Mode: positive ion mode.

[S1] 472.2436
70.071 137
102.056 268 C4H8NO2+
180.111 859
181.099 392
182.102 124
183.113 313 C9H15N2O2+
208.107 999 C10H14N3O2+
209.095 250 C15H13O+
210.099 181
227.103 171 C10H15N2O4+
229.116 878
240.141 158 C16H18NO+
245.112 145
292.133 166
337.165 255
344.175 373
355.166 344
454.231 384 C20H32N5O7+ loss of H2O
Result: Likely formula C20H33N5O8 ([M+H]+, ion C20H34N5O8+). Estimated probability 0.93. Retention time: 1.9 min.
Structure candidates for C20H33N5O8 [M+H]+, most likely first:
- 0.17 CC(C)C(NC(=O)C(CCC(=O)O)NC(=O)C1CCCN1C(=O)C(N)CCC(N)=O)C(=O)O (in silico)
- 0.83 something else

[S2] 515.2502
70.066 81 C4H8N+
127.084 89
155.082 128 C7H11N2O2+
156.076 73 C6H10N3O2+
169.093 81
186.125 348 C8H16N3O2+
187.148 61 C14H19+
197.122 79
205.082 138
207.125 75
215.127 57
244.227 77 C14H30NO2+
252.130 81 C7H18N5O5+
293.166 57 C19H21N2O+
302.134 999 C12H20N3O6+
303.142 188
353.027 65
401.214 67
Result: Likely formula C21H34N6O9 ([M+H]+, ion C21H35N6O9+). Likely class: Carboxylic acids and derivatives. Estimated probability 0.92. Retention time: 1.7 min.
Structure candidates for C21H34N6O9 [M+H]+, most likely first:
- 0.21 CC(C)C(NC(=O)C(N)CC(N)=O)C(=O)N1CCCC1C(=O)NCC(=O)NC(CCC(=O)O)C(=O)O (in silico)
- 0.79 something else

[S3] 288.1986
146.059 44 C9H8NO+
147.067 69
159.068 20
171.071 16
174.057 20 C10H8NO2+
175.062 465
176.066 56
184.071 22
186.054 209
187.060 15
188.072 114 C11H10NO2+
189.077 22
199.062 13
200.076 33
201.077 26
202.095 34
286.181 210
288.195 999 C18H26NO2+ (precursor)
Result: Ion formula C18H26NO2+; adduct and structure open. Likely class: Quinolines and derivatives. Estimated probability 1.00. Retention time: 6.1 min.

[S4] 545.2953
119.082 229 C4H11N2O2+
175.072 60
181.094 94 C4H13N4O4+
184.117 80
195.077 172 C9H11N2O3+
196.074 73
199.106 103
202.118 155 C8H16N3O3+
213.094 62
215.140 935 C10H19N2O3+
216.142 160
230.116 999
252.089 83
285.157 69
287.141 83
298.170 116
316.191 200 C19H26NO3+
331.162 199 C13H23N4O6+
Result: Likely formula C23H40N6O9 ([M+H]+, ion C23H41N6O9+). Estimated probability 0.94. Retention time: 1.8 min.
Structure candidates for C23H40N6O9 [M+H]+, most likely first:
- 0.22 CC(C)C(NC(=O)C1CCCN1C(=O)C(NC(=O)C(CCC(N)=O)NC(=O)C(N)C(C)O)C(C)O)C(=O)O (in silico)
- 0.78 something else

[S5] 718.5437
85.105 58
95.087 56 C7H11+
109.114 54
111.114 65
113.098 63 C7H13O+
127.154 63
137.139 96
239.244 148
265.257 146
266.260 108
282.300 85
308.295 83 C20H38NO+
385.353 56
483.944 52
575.506 104 C37H67O4+
577.518 999 C37H69O4+
578.523 302
703.540 56
Result: Ion formula C39H77NO8P+; adduct and structure open. Estimated probability 0.98. Retention time: 8.6 min.

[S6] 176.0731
92.043 26
95.045 25
103.053 75 C8H7+ loss of C2H3NO2
105.041 47
108.044 25
115.051 27
116.040 29
118.065 28
120.045 96 C7H6NO+ loss of C3H4O
121.046 31
130.066 266 C9H8N+ loss of CH2O2
131.054 30
144.046 26
158.061 75 C10H8NO+ loss of H2O
159.068 999
160.071 67
161.060 25
176.070 130 C10H10NO2+ (precursor)
Result: Likely formula C10H9NO2 ([M+H]+, ion C10H10NO2+). Estimated probability 0.96. Retention time: 2.3 min.
Structure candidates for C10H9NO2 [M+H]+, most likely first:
- 0.46 1-hydroxy-2-methylquinolin-4-one, Cc1cc(=O)c2ccccc2n1O
- 0.54 something else

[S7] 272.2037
146.058 24
147.069 32
158.058 15
159.068 331
160.073 55
161.077 15
172.075 180 C11H10NO+
173.080 53
175.062 126
176.068 14
184.074 82
185.082 30
186.077 15
198.087 9
202.092 7
270.185 172
272.201 999 C18H26NO+ (precursor)
Result: Likely formula C18H25NO ([M+H]+, ion C18H26NO+). Estimated probability 0.98. Retention time: 4.7 min.
Structure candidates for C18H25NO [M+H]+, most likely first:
- 0.30 2-Nonylquinolin-4(1h)-One, CCCCCCCCCc1cc(=O)c2ccccc2[nH]1
- 0.12 3-methyl-2-octyl-1H-quinolin-4-one, CCCCCCCCc1[nH]c2ccccc2c(=O)c1C
- 0.58 something else

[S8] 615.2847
129.100 69
150.057 92
181.095 103
205.098 43 C11H13N2O2+
209.090 103
240.135 94
241.141 49
247.110 999
248.112 135
249.112 40
286.134 63
351.165 149
358.142 58
369.178 137
370.175 46
376.163 45
466.238 82
615.288 75
Result: Likely formula C26H42N6O9S ([M+H]+, ion C26H43N6O9S+). Estimated probability 0.95. Retention time: 2.0 min.
Structure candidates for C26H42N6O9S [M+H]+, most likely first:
- 0.22 CSCCC(NC(=O)C1CCCN1C(=O)C(CCC(=O)O)NC(=O)C(CCCCN)NC(=O)C1CCC(=O)N1)C(=O)O (in silico)
- 0.78 something else

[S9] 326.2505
145.056 7
159.068 134
160.069 24
162.057 10
172.076 322 C11H10NO+
173.083 61
174.085 7
184.076 29 C12H10NO+
185.085 11
186.092 32 C12H12NO+
188.082 7
198.092 42 C13H12NO+
200.106 14 C13H14NO+
210.092 12
324.231 60
326.247 999 C22H32NO+ (precursor)
Result: Likely formula C22H31NO ([M+H]+, ion C22H32NO+). Likely class: Quinolines and derivatives. Estimated probability 0.97. Retention time: 5.2 min.
Structure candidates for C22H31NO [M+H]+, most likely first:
- 0.30 2-[(E)-tridec-4-enyl]-1H-quinolin-4-one, CCCCCCCCC=CCCCc1cc(=O)c2ccccc2[nH]1
- 0.70 something else

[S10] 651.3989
83.047 55
95.087 83 C7H11+
111.045 108 C6H7O2+
129.056 56 C6H9O3+
130.058 48
135.118 225 C10H15+
136.118 67
151.076 47 C9H11O2+
153.049 50
153.128 999 C10H17O+
154.130 218
171.066 58 C8H11O4+
171.137 910 C10H19O2+
172.138 101
189.148 119 C10H21O3+
239.089 68 C12H15O5+
275.106 96 C19H15O2+
293.118 48 C19H17O3+
Result: Ion formula C32H59O13+; adduct and structure open. Estimated probability 1.00. Retention time: 4.9 min.

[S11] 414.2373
70.069 83
86.101 51
101.095 38
116.070 33
130.051 227 C5H8NO3+
143.118 156 C7H15N2O+
147.077 834 C5H11N2O3+
148.080 38
171.144 94
213.123 327 C10H17N2O3+
214.127 154
215.129 50
227.104 194
238.071 33
244.131 999
245.131 66
313.076 40
356.088 36
Result: Likely formula C18H31N5O6 ([M+H]+, ion C18H32N5O6+). Estimated probability 0.97. Retention time: 1.9 min.
Structure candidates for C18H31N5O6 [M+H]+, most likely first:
- 0.12 CCC(C)C(NC(=O)CN)C(=O)N1CCCC1C(=O)NC(CCC(N)=O)C(=O)O (in silico)
- 0.08 CC(C)CC(NC(=O)CN)C(=O)N1CCCC1C(=O)NC(CCC(N)=O)C(=O)O (in silico)
- 0.80 something else

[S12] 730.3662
70.066 29
129.107 34
147.116 94 C11H15+
217.134 257 C13H17N2O+
226.155 148 C11H20N3O2+
244.166 999 C11H22N3O3+
245.169 60
246.174 25
340.134 174
367.178 31
391.237 48
439.296 29
459.206 40
460.207 28
487.195 49
488.289 81
489.300 36
730.362 280 C35H52N7O8S+ (precursor)
Result: Likely formula C35H51N7O8S ([M+H]+, ion C35H52N7O8S+). Likely class: Polypeptides. Estimated probability 0.96. Retention time: 2.6 min.
Structure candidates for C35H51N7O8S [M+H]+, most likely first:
- 0.22 CSCCC(NC(=O)C1CCC(=O)N1)C(=O)N1CCCC1C(=O)NC(Cc1ccccc1)C(=O)N1CCCC1C(=O)NC(CCCCN)C(=O)O (in silico)
- 0.78 something else

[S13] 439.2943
86.095 150 C5H12N+
87.103 89
126.054 117 C6H8NO2+
164.071 84 C9H10NO2+
181.059 84
183.150 730 C10H19N2O+
195.116 131 C15H15+
211.141 386 C6H19N4O4+
221.057 110 C10H9N2O4+
229.152 999 C11H21N2O3+
230.154 232
294.862 96
300.129 91
303.173 89
310.158 112
326.203 889
327.209 161
357.122 94
Result: Likely formula C22H38N4O5 ([M+H]+, ion C22H39N4O5+). Estimated probability 0.91. Retention time: 2.8 min.
Structure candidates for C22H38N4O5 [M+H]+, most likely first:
- 0.09 CC(C)CC(N)C(=O)N1CCCC1C(=O)N1CCCC1C(=O)NC(CC(C)C)C(=O)O
- 0.07 CCC(C)C(N)C(=O)N1CCCC1C(=O)N1CCCC1C(=O)NC(CC(C)C)C(=O)O (in silico)
- 0.04 CCC(C)C(NC(=O)C1CCCN1C(=O)C1CCCN1C(=O)C(N)CC(C)C)C(=O)O (in silico)
- 0.04 CCC(C)C(N)C(=O)N1CCCC1C(=O)N1CCCC1C(=O)NC(C(=O)O)C(C)CC (in silico)
- 0.76 something else

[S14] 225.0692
130.045 31
152.052 71
153.047 41
170.062 54 C11H8NO+ loss of C2HNO
171.058 39
179.060 999 C12H7N2+ loss of CH2O2
180.062 152
181.069 20
197.069 111 C12H9N2O+ loss of CO
207.056 394 C13H7N2O+ loss of H2O
208.058 36
225.066 164 C13H9N2O2+ (precursor)
Result: Best structure, with high confidence: phenazine-1-carboxylic acid, O=C(O)c1cccc2nc3ccccc3nc12 (C13H8N2O2, [M+H]+). Estimated probability 0.95. Retention time: 3.4 min.
Structure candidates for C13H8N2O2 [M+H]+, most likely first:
- 0.95 phenazine-1-carboxylic acid, O=C(O)c1cccc2nc3ccccc3nc12
- 0.05 something else

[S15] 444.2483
70.067 96
116.072 62 C5H10NO2+
130.051 128 C5H8NO3+
147.076 391 C5H11N2O3+
173.129 241 C8H17N2O2+
174.128 40 C12H16N+
186.111 44 C9H16NO3+
196.058 43
201.127 61 C14H17O+
213.098 47
227.100 133
230.115 60 C9H16N3O4+
231.100 81
239.111 44
244.128 999 C10H18N3O4+
245.127 142 C9H17N4O4+
335.093 59
376.111 44
Result: Likely formula C19H33N5O7 ([M+H]+, ion C19H34N5O7+). Estimated probability 0.94. Retention time: 1.9 min.
Structure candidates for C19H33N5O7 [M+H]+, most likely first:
- 0.13 CCC(C)C(NC(=O)C(N)CO)C(=O)N1CCCC1C(=O)NC(CCC(N)=O)C(=O)O (in silico)
- 0.06 CC(C)CC(NC(=O)C(N)CO)C(=O)N1CCCC1C(=O)NC(CCC(N)=O)C(=O)O (in silico)
- 0.81 something else

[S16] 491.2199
120.082 71
126.057 82 C6H8NO2+
153.065 70 C7H9N2O2+
171.076 162 C7H11N2O3+
176.040 74
179.075 79 C7H15O3S+
182.045 691 C8H8NO4+
199.071 91 C8H11N2O4+
217.134 81
229.155 999 C11H21N2O3+
230.154 112 C15H20NO+
233.120 71 C11H21O3S+
244.127 282 C10H18N3O4+
245.113 75
246.046 63
263.071 115
264.066 86
341.180 179
Result: Likely formula C20H34N4O8S ([M+H]+, ion C20H35N4O8S+). Likely class: Polypeptides. Estimated probability 0.92. Retention time: 1.9 min.

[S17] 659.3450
70.071 44
120.084 58
141.104 125 C7H13N2O+
169.098 213 C8H13N2O2+
199.108 161 C9H15N2O3+
217.131 102
227.105 321
229.121 85
245.130 143
247.128 65
316.165 133 C17H22N3O3+
326.180 48
344.185 999
345.183 153
346.190 46
374.177 45
491.248 98
588.303 42 C29H42N5O8+ loss of C3H5NO
Result: Likely formula C32H46N6O9 ([M+H]+, ion C32H47N6O9+). Estimated probability 0.96. Retention time: 2.7 min.
Structure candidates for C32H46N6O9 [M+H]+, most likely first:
- 0.22 CC(N)C(=O)N1CCCC1C(=O)NC(Cc1ccccc1)C(=O)N1CCCC1C(=O)NC(CCC(=O)O)C(=O)NC(C(=O)O)C(C)C (in silico)
- 0.78 something else

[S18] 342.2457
158.062 39
159.068 516
160.074 40
162.057 100
172.077 296 C11H10NO+
173.087 44
174.053 50
175.064 75
184.082 35
186.095 72
198.095 40
199.099 42
200.110 63
228.138 48 C15H18NO+
244.135 40 C15H18NO2+ loss of C7H14
324.242 44
325.233 41
342.244 999 C22H32NO2+ (precursor)
Result: Likely formula C22H31NO2 ([M+H]+, ion C22H32NO2+). Estimated probability 0.93. Retention time: 5.3 min.

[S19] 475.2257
70.072 34
153.060 34
154.047 39
171.077 212 C7H11N2O3+
183.152 66
196.100 27
201.070 27
219.080 284
229.155 999 C11H21N2O3+
230.156 155
231.157 31
247.074 40
247.155 26
267.071 29
283.096 29
292.122 32
303.074 34
379.154 31
Result: Likely formula C20H34N4O7S ([M+H]+, ion C20H35N4O7S+). Estimated probability 0.95. Retention time: 2.4 min.
Structure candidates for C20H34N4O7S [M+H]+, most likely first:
- 0.12 CCC(C)C(NC(=O)C1CCCN1C(=O)C(CCSC)NC(=O)C(N)CC(=O)O)C(=O)O (in silico)
- 0.04 CSCCC(NC(=O)C(N)CC(=O)O)C(=O)N1CCCC1C(=O)NC(CC(C)C)C(=O)O (in silico)
- 0.84 something else

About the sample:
Organism or sample type: Pseudomonas aeruginosa
Instrument: microTOF LC
Genotype: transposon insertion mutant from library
Extract: ethyl acetate/methanol
Strain: PA14
Title: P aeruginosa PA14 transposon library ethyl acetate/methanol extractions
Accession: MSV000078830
